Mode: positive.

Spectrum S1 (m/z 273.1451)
[70.0651, 7.20] <C4H8N+>|[72.0807, 6.95] <C4H10N+>|[84.0806, 6.00] <C5H10N+>
[85.0283, 4.83] <C4H5O2+>|[98.0963, 90.97] <C6H12N+>|[144.1018, 100.00] <C7H14NO2+>
[171.1128, 37.18] <C8H15N2O2+>|[215.1028, 37.67] <C9H15N2O4+ loss of C3H6O>|[255.1338, 13.17] <C12H19N2O4+ loss of H2O>
[273.1447, 20.69] <C12H21N2O5+ precursor>
Ion C12H21N2O5+, likely [M+H]+ of C12H20N2O5; structure open. Class: Carboxylic acids and derivatives. Eluted at 1.5 min.

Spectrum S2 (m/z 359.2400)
[70.0649, 97.36] <C4H8N+>|[72.0806, 21.73] <C4H10N+>|[84.0805, 29.86] <C5H10N+>
[86.0962, 100.00] <C5H12N+>|[129.1020, 22.99] <C6H13N2O+>|[130.0497, 26.25] <C5H8NO3+>
[147.0764, 26.10]|[157.1335, 45.21] <C8H17N2O+>|[175.1191, 65.38] <C6H15N4O2+>
[359.2413, 30.52] <C15H31N6O4+ precursor>
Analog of leucylisoleucylarginine (CCC(C)C(NC(=O)C(N)CC(C)C)C(=O)NC(CCCN=C(N)N)C(=O)O); mass difference -42.0470, -C3H6. So [M+H]+ of C15H30N6O4. Treat the relationship as a lead only. Eluted at 1.6 min.

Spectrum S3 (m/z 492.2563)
[70.0646, 89.55] <C4H8N+>|[127.0859, 53.42] <C6H11N2O+>|[155.0807, 15.43] <C7H11N2O2+>
[175.1183, 25.49] <C6H15N4O2+>|[237.1341, 14.15]|[294.1560, 20.50] <C13H20N5O3+>
[311.1827, 16.97] <C13H23N6O3+>|[321.1557, 13.27] <C15H21N4O4+>|[329.1931, 100.00] <C13H25N6O4+>
[492.2562, 79.79] <C22H34N7O6+ precursor>
Ion C22H34N7O6+, likely [M+H]+ of C22H33N7O6; structure open. Class: Polypeptides. Eluted at 1.6 min.
Ranked candidates for C22H33N7O6 [M+H]+: N=C(N)NCCCC(NC(=O)C1CCCN1C(=O)CN)C(=O)NC(Cc1ccc(O)cc1)C(=O)O (in silico): 0.12 | something else: 0.88

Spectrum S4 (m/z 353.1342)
[70.0651, 23.83] <C4H8N+>|[84.0808, 12.50] <C5H10N+>|[130.0652, 28.32] <C9H8N+>
[145.0761, 10.62] <C9H9N2+>|[157.0761, 35.01] <C10H9N2+>|[158.0602, 29.22] <C10H8NO+>
[175.0868, 76.81] <C10H11N2O+>|[203.0816, 100.00] <C11H11N2O2+>|[217.0977, 17.18] <C12H13N2O2+>
[221.0923, 28.98] <C11H13N2O3+>
Ion C16H21N2O7+, likely [M+H]+ of C16H20N2O7; structure open. Eluted at 1.6 min.

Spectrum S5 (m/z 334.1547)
[60.0560, 15.04]|[70.0655, 100.00] <C4H8N+>|[104.0535, 39.60] <C4H10NS+>
[112.0877, 23.45] <C5H10N3+>|[114.1034, 16.16] <C5H12N3+>|[115.0874, 19.06] <C5H11N2O+>
[116.0714, 40.84] <C5H10NO2+>|[158.0937, 61.77]|[175.1206, 37.89]
[334.1588, 21.92]
Ion C12H24N5O4S+, likely [M+H]+ of C12H23N5O4S; structure open. Class: Carboxylic acids and derivatives. Eluted at 1.6 min.

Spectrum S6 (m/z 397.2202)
[86.0965, 6.70] <C5H12N+>|[110.0713, 100.00] <C5H8N3+>|[143.1180, 11.81] <C7H15N2O+>
[156.0769, 5.04] <C6H10N3O2+>|[209.1037, 13.44] <C9H13N4O2+>|[227.1142, 43.38] <C9H15N4O3+>
[290.1619, 9.27] <C14H20N5O2+>|[308.1724, 6.29] <C14H22N5O3+ loss of C3H7NO2>
Ion C17H29N6O5+, likely [M+H]+ of C17H28N6O5; structure open. Class: Polypeptides. Eluted at 1.7 min.
Ranked candidates for C17H28N6O5 [M+H]+: CC(C)CC(NC(=O)CN)C(=O)NC(Cc1cnc[nH]1)C(=O)NC(C)C(=O)O (in silico): 0.12 | CCC(C)C(NC(=O)CN)C(=O)NC(Cc1cnc[nH]1)C(=O)NC(C)C(=O)O (in silico): 0.10 | something else: 0.78

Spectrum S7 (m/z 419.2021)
[70.0650, 94.53] <C4H8N+>|[86.0963, 100.00] <C5H12N+>|[110.0712, 23.43] <C5H8N3+>
[134.0449, 25.10] <C4H8NO4+>|[142.1227, 33.59] <C8H16NO+>|[145.0973, 31.88] <C6H13N2O2+>
[187.1445, 43.24] <C9H19N2O2+>|[197.1289, 34.23] <C10H17N2O2+>|[205.0824, 37.77]
[215.1397, 23.35]
Ion C17H28N6NaO5+, likely [M+Na]+ of C17H28N6O5; structure open. Class: Polypeptides. Another ion of the same compound would help confirm this. Eluted at 1.7 min.

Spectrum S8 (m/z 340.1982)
[70.0650, 6.91] <C4H8N+>|[84.0807, 6.29] <C5H10N+>|[86.0963, 13.16] <C5H12N+>
[110.0712, 100.00] <C5H8N3+>|[166.0612, 18.08] <C7H8N3O2+>|[178.1341, 6.51] <C10H16N3+>
[209.1035, 9.97] <C9H13N4O2+>|[227.1140, 28.03] <C9H15N4O3+>|[234.1241, 10.44]
[251.1504, 14.90] <C12H19N4O2+ loss of C3H7NO2>
Level 3: related to the [M+H]+ ion of Histidinyl-Leucine, CC(C)CC(NC(=O)C(N)Cc1c[nH]cn1)C(=O)O, with +C3H5NO (+71.0371 Da). Likely C15H25N5O4, observed as [M+H]+. Probably an alanine-size residue added; the site is not known. The scaffold is a hypothesis. Eluted at 1.7 min.

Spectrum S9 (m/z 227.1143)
[68.0493, 13.50] <C4H6N+>|[70.0650, 48.34] <C4H8N+>|[83.0602, 7.37] <C4H7N2+>
[86.0599, 19.08] <C4H8NO+>|[86.0963, 34.52] <C5H12N+>|[110.0712, 100.00] <C5H8N3+>
[114.0549, 7.39] <C5H8NO2+>|[125.0709, 65.19] <C6H9N2O+>|[136.0757, 6.80] <C8H10NO+ loss of CH5N3O2>
[152.0707, 8.07] <C8H10NO2+ loss of CH5N3O>
Ion C9H15N4O3+, likely [M+H]+ of C9H14N4O3; structure open. Class: Carboxylic acids and derivatives. Eluted at 1.7 min.

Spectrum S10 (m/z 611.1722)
[84.0805, 5.15] <C5H10N+>|[97.0283, 87.79] <C5H5O2+>|[136.0618, 100.00] <C5H6N5+>
[167.0819, 5.65] <C8H11N2O2+>|[203.1024, 6.48]|[227.0316, 6.11]
[250.0942, 16.36]|[362.0865, 8.69]|[394.2006, 4.92]
[476.1200, 20.41] <C17H19N9O6P+>
Ion C21H28N10O10P+, likely [M+H]+ of C21H27N10O10P; structure open. Class: Purine nucleotides. Eluted at 1.7 min.

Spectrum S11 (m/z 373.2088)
[70.0649, 100.00] <C4H8N+>|[72.0805, 37.60] <C4H10N+>|[84.0805, 16.93] <C5H10N+>
[86.0961, 13.76] <C5H12N+>|[127.0864, 47.90] <C6H11N2O+>|[129.1020, 11.41] <C6H13N2O+>
[155.0814, 26.25] <C7H11N2O2+>|[169.1335, 14.56] <C9H17N2O+>|[171.1127, 14.86] <C8H15N2O2+>
[199.1080, 6.52] <C9H15N2O3+>
Ion C16H29N4O6+, likely [M+H]+ of C16H28N4O6; structure open. Eluted at 1.7 min.

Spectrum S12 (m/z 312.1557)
[70.0652, 100.00] <C4H8N+>|[72.0809, 13.98] <C4H10N+>|[84.0809, 5.86] <C5H10N+>
[91.0543, 4.30] <C7H7+>|[116.0707, 12.23] <C5H10NO2+>|[119.0493, 5.15] <C8H7O+>
[129.1024, 7.84] <C6H13N2O+>|[136.0759, 15.55] <C8H10NO+>|[169.1339, 10.05] <C9H17N2O+>
[213.1238, 28.03] <C10H17N2O3+ loss of C4H5NO2>
Ion C14H22N3O5+, likely [M+H]+ of C14H21N3O5; structure open. Class: Polypeptides. Eluted at 1.7 min.
Ranked candidates for C14H21N3O5 [M+H]+: CC(=O)NCC(=O)N1CCCC1C(=O)N1CCCC1C(=O)O (in silico): 0.20 | something else: 0.80

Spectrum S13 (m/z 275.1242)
[84.0443, 9.29] <C4H6NO+>|[96.0443, 14.78] <C5H6NO+>|[98.0600, 9.96] <C5H8NO+>
[109.0284, 4.93] <C6H5O2+>|[126.0550, 18.25] <C6H8NO2+>|[138.0550, 100.00] <C7H8NO2+>
[144.0656, 18.52] <C6H10NO3+>
Composition C11H19N2O6+; not identified further. Class: Organooxygen compounds. Eluted at 1.7 min.

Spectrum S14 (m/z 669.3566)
[84.0806, 23.32] <C5H10N+>|[129.1022, 100.00] <C6H13N2O+>|[169.1338, 21.96] <C9H17N2O+>
[197.1289, 12.43] <C10H17N2O2+>|[240.1351, 7.68] <C11H18N3O3+>|[302.1722, 16.14]
[368.1948, 4.53]|[465.2477, 5.48]|[564.3163, 9.94] <C26H42N7O7+>
[669.3582, 22.13] <C29H49N8O10+ precursor>
Ion C29H49N8O10+, likely [M+H]+ of C29H48N8O10; structure open. Class: Polypeptides. Eluted at 1.7 min.
Ranked candidates for C29H48N8O10 [M+H]+: CC(C)C(NC(=O)C1CCCN1C(=O)C(CCCCN)NC(=O)C(CCC(N)=O)NC(=O)C1CCC(=O)N1)C(=O)NC(CO)C(=O)O (in silico): 0.16 | something else: 0.84

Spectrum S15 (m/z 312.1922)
[70.0650, 100.00] <C4H8N+ pyrrolinium (proline/pyrrolidine immonium)>|[72.0807, 15.59] <C4H10N+ valine immonium>|[84.0807, 4.36]
[98.0600, 4.63]|[116.0706, 13.46] <C5H10NO2+ from *N1CCCC1C(=O)O>|[129.1022, 5.08]
[136.0757, 10.21]|[169.1338, 10.80] <C9H17N2O+ from *C1CCCN1C(=O)C(N)C(C)C>|[197.1287, 4.74] <C10H17N2O2+ from *C(=O)C1CCCN1C(=O)C(N)C(C)C>
[213.1237, 30.20] <C10H17N2O3+ from *N1CCCC1C(=O)N1CCCC1C(=O)O>
Val-pro-pro, C15H25N3O4, [M+H]+, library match (level 2). SMILES CC(C)C(N)C(=O)N1CCCC1C(=O)N1CCCC1C(=O)O. Belongs to Organic Polymers > Polypeptides. Eluted at 1.7 min.

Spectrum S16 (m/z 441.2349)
[70.0649, 100.00] <C4H8N+>|[72.0806, 11.03] <C4H10N+>|[84.0806, 7.61] <C5H10N+>
[98.0598, 8.85] <C5H8NO+>|[147.0764, 5.30] <C5H11N2O3+>|[169.1336, 42.94] <C9H17N2O+>
[197.1286, 26.95] <C10H17N2O2+>|[244.1297, 11.43] <C10H18N3O4+>|[245.1137, 38.55] <C10H17N2O5+>
[342.1670, 32.13]
Ion C20H33N4O7+, likely [M+H]+ of C20H32N4O7; structure open. Class: Polypeptides. Eluted at 1.7 min.
Ranked candidates for C20H32N4O7 [M+H]+: CC(C)C(NC(=O)C1CCCN1)C(=O)N1CCCC1C(=O)NC(CCC(=O)O)C(=O)O (in silico): 0.16 | CC(C)C(N)C(=O)N1CCCC1C(=O)N1CCCC1C(=O)NC(CCC(=O)O)C(=O)O (in silico): 0.03 | something else: 0.81

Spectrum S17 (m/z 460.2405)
[70.0651, 57.86] <C4H8N+>|[72.0808, 58.25] <C4H10N+>|[84.0807, 30.71] <C5H10N+>
[86.0964, 100.00] <C5H12N+>|[129.1022, 38.50] <C6H13N2O+>|[185.1649, 75.54] <C10H21N2O+>
[214.0347, 28.37] <C8H8NO6+>|[225.1711, 22.73] <C11H21N4O+>|[231.0612, 30.20] <C8H11N2O6+>
[248.0878, 66.06] <C8H14N3O6+>
Ion C19H34N5O8+, likely [M+H]+ of C19H33N5O8; structure open. Class: Polypeptides. Eluted at 1.7 min.

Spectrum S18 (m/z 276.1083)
[70.0650, 7.76] <C4H8N+>|[84.0442, 17.92] <C4H6NO+>|[84.0806, 7.14] <C5H10N+>
[86.0963, 8.18] <C5H12N+>|[96.0443, 15.75] <C5H6NO+>|[98.0599, 11.02] <C5H8NO+>
[110.0712, 6.57]|[126.0549, 22.22] <C6H8NO2+>|[138.0550, 100.00] <C7H8NO2+>
[144.0656, 21.50] <C6H10NO3+>
Composition C11H18NO7+; not identified further. Class: Organooxygen compounds. Eluted at 1.7 min.

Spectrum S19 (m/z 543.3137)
[72.0808, 5.81] <C4H10N+>|[127.0867, 77.00] <C6H11N2O+>|[129.1023, 27.56] <C6H13N2O+>
[155.0816, 42.99] <C7H11N2O2+>|[215.1393, 22.05] <C10H19N2O3+>|[226.1554, 14.16] <C11H20N3O2+>
[254.1497, 5.11] <C12H20N3O3+>|[255.1340, 5.43]|[272.1609, 100.00] <C12H22N3O4+>
[359.1924, 15.78] <C15H27N4O6+>
Composition C24H43N6O8+; not identified further. Class: Polypeptides. Eluted at 1.8 min.

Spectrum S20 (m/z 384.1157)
[84.0443, 7.24]|[110.0712, 5.69]|[120.0807, 5.46]
[136.0618, 10.92] <C5H6N5+ protonated adenine>|[162.0775, 15.00] <C7H8N5+>|[188.0568, 6.87] <C8H6N5O+>
[192.0517, 6.83] <C7H6N5O2+>|[206.0674, 4.90] <C8H8N5O2+>|[234.0625, 9.30] <C9H8N5O3+>
[252.0729, 100.00] <C9H10N5O4+ from *n1cnc2c(NC(CC(=O)O)C(=O)O)ncnc21>
Level 2: S-N6-succinyladenosine | C14H17N5O8 | [M+H]+ | O=C(O)CC(Nc1ncnc2c1ncn2C1OC(CO)C(O)C1O)C(=O)O. Belongs to Nucleosides, nucleotides, and analogues > Purine nucleosides. Eluted at 1.8 min.

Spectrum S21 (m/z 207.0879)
[60.0443, 6.27] <C2H6NO+>|[70.0650, 30.96] <C4H8N+>|[71.0490, 43.12] <C4H7O+>
[72.0806, 6.25]|[84.0808, 6.76]|[94.0287, 5.27] <C5H4NO+>
[120.0810, 6.63] <C8H10N+ loss of CHN3O2>|[137.0459, 100.00] <C5H5N4O+ loss of C4H6O>|[190.1234, 7.54]
[207.0883, 7.51] <C9H11N4O2+ precursor>
Ion C9H11N4O2+, likely [M+H]+ of C9H10N4O2; structure open. Class: Imidazopyrimidines. Eluted at 1.8 min.
Ranked candidates for C9H10N4O2 [M+H]+: CC(=O)CCn1cnc2c(=O)[nH]cnc21 (in silico): 0.06 | CC(=O)CCn1cnc2nc[nH]c(=O)c21 (in silico): 0.05 | something else: 0.89

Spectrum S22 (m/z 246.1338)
[70.0648, 26.95] <C4H8N+>|[81.0696, 12.90] <C6H9+>|[84.0441, 43.43] <C4H6NO+>
[84.0805, 100.00] <C5H10N+>|[85.0281, 13.10] <C4H5O2+>|[116.1068, 10.63] <C6H14NO+>
[130.0496, 13.20] <C5H8NO3+>|[154.1225, 10.24] <C9H16NO+ loss of C2H4O4>|[182.1176, 26.90] <C10H16NO2+ loss of CH2O2 + H2O>
[200.1282, 9.55] <C10H18NO3+ loss of CH2O2>
Ion C11H20NO5+, likely [M+H]+ of C11H19NO5; structure open. Class: Carboxylic acids and derivatives. Eluted at 1.8 min.

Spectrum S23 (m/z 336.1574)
[70.0650, 100.00] <C4H8N+>|[74.0599, 82.81] <C3H8NO+>|[86.0963, 23.51] <C5H12N+>
[124.1120, 14.04] <C8H14N+>|[136.0756, 23.77] <C8H10NO+>|[141.1021, 18.12] <C7H13N2O+>
[152.1069, 12.37] <C9H14NO+>|[169.1335, 53.66] <C9H17N2O+>|[173.0921, 46.34] <C7H13N2O3+>
[233.1319, 46.78] <C10H21N2O2S+>
Ion C13H26N3O5S+, likely [M+H]+ of C13H25N3O5S; structure open. Class: Polypeptides. Eluted at 1.9 min.
Ranked candidates for C13H25N3O5S [M+H]+: CC(C)CC(NC(=O)C(N)CCS(C)=O)C(=O)NCC(=O)O (in silico): 0.08 | CCC(C)C(NC(=O)C(N)CCS(C)=O)C(=O)NCC(=O)O (in silico): 0.03 | something else: 0.89

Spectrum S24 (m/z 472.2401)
[70.0650, 48.63] <C4H8N+>|[86.0962, 19.19] <C5H12N+>|[183.1129, 4.16] <C9H15N2O2+>
[228.1345, 4.83] <C10H18N3O3+>|[245.1133, 100.00] <C10H17N2O5+>
Composition C20H34N5O8+; not identified further. Eluted at 1.9 min.

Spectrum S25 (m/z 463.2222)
[70.0650, 93.51] <C4H8N+>|[86.0963, 97.02] <C5H12N+>|[153.1020, 36.43] <C8H13N2O+>
[181.0971, 100.00] <C9H13N2O2+>|[183.1491, 53.61] <C10H19N2O+>|[245.0955, 75.20]
[294.1813, 63.72] <C15H24N3O3+>|[308.1606, 29.96] <C15H22N3O4+>|[358.1790, 62.50] <C16H28N3O4S+>
[399.2236, 31.86] <C18H31N4O6+ loss of CH4OS>
Ion C19H35N4O7S+, likely [M+H]+ of C19H34N4O7S; structure open. Class: Polypeptides. Eluted at 1.9 min.
Ranked candidates for C19H34N4O7S [M+H]+: CCC(C)C(NC(=O)C1CCCN1C(=O)C(N)CCS(C)=O)C(=O)NC(CO)C(=O)O (in silico): 0.16 | something else: 0.84

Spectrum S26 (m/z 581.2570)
[86.0961, 74.85] <C5H12N+>|[136.0753, 100.00] <C8H10NO+>|[172.0716, 16.28] <C6H10N3O3+>
[191.0661, 13.48] <C6H11N2O5+>|[249.1598, 69.43] <C14H21N2O2+>|[277.1550, 26.27] <C15H21N2O3+>
[278.1137, 15.30] <C13H16N3O4+>|[287.0995, 13.27] <C10H15N4O6+>|[288.0833, 21.00] <C10H14N3O7+>
[305.1096, 43.07] <C10H17N4O7+>
Ion C25H37N6O10+, likely [M+H]+ of C25H36N6O10; structure open. Class: Polypeptides. Eluted at 1.9 min.
Ranked candidates for C25H36N6O10 [M+H]+: CCC(C)C(N)C(=O)NC(Cc1ccc(O)cc1)C(=O)NC(CC(N)=O)C(=O)NCC(=O)NC(CC(=O)O)C(=O)O (in silico): 0.13 | something else: 0.87

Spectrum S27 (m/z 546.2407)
[72.0807, 5.66] <C4H10N+>|[110.0712, 8.26] <C5H8N3+>|[148.0603, 4.15] <C5H10NO4+>
[156.0767, 25.71] <C6H10N3O2+>|[157.0971, 19.13] <C7H13N2O2+>|[185.0921, 29.32] <C8H13N2O3+>
[187.1077, 14.48] <C8H15N2O3+>|[235.0926, 27.88] <C8H15N2O6+>|[314.1347, 6.98] <C13H20N3O6+>
[332.1450, 100.00] <C13H22N3O7+>
Ion C22H36N5O11+, likely [M+H]+ of C22H35N5O11; structure open. Class: Polypeptides. Eluted at 1.9 min.
Ranked candidates for C22H35N5O11 [M+H]+: CC(C)C(NC(=O)C(N)CC(=O)O)C(=O)N1CCCC1C(=O)NC(CO)C(=O)NC(CCC(=O)O)C(=O)O (in silico): 0.22 | something else: 0.78

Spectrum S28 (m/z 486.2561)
[70.0651, 30.40] <C4H8N+>|[86.0964, 36.94] <C5H12N+>|[131.1180, 9.54] <C6H15N2O+>
[225.1243, 5.32] <C11H17N2O3+>|[242.1509, 10.65]|[245.1142, 100.00] <C10H17N2O5+>
Composition C21H36N5O8+; not identified further. Eluted at 1.9 min.

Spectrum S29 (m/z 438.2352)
[70.0650, 100.00] <C4H8N+>|[84.0443, 21.88] <C4H6NO+>|[84.0807, 16.52] <C5H10N+>
[98.0599, 16.21] <C5H8NO+>|[101.0708, 15.89] <C4H9N2O+>|[115.0864, 15.80] <C5H11N2O+>
[129.1021, 30.54] <C6H13N2O+>|[226.1188, 71.58] <C10H16N3O3+>|[227.1029, 23.75] <C10H15N2O4+>
[438.2339, 19.23] <C20H32N5O6+ precursor>
Ion C20H32N5O6+, likely [M+H]+ of C20H31N5O6; structure open. Class: Polypeptides. Eluted at 1.9 min.
Ranked candidates for C20H31N5O6 [M+H]+: NC(=O)CCC(NC(=O)C1CCCN1C(=O)C1CCCN1)C(=O)N1CCCC1C(=O)O (in silico): 0.22 | something else: 0.78

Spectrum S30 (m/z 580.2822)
[84.0440, 17.99] <C4H6NO+>|[86.0960, 100.00] <C5H12N+>|[126.0546, 45.73] <C6H8NO2+>
[138.0546, 49.56] <C7H8NO2+>|[186.0757, 16.58] <C8H12NO4+>|[203.1388, 37.65] <C9H19N2O3+>
[204.0865, 35.77] <C8H14NO5+>|[226.1550, 20.02] <C11H20N3O2+>|[270.1450, 50.93] <C12H20N3O4+>
[377.2038, 21.07] <C15H29N4O7+>
Ion C23H42N5O12+, likely [M+H]+ of C23H41N5O12; structure open. Class: Polypeptides. Eluted at 1.9 min.

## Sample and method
Source: Burkholderia
Instrument: Orbitrap ID-X
Run details: extract: XAD resin; method: Orbitrap ID-X LC-MS/MS; medium: M20
Data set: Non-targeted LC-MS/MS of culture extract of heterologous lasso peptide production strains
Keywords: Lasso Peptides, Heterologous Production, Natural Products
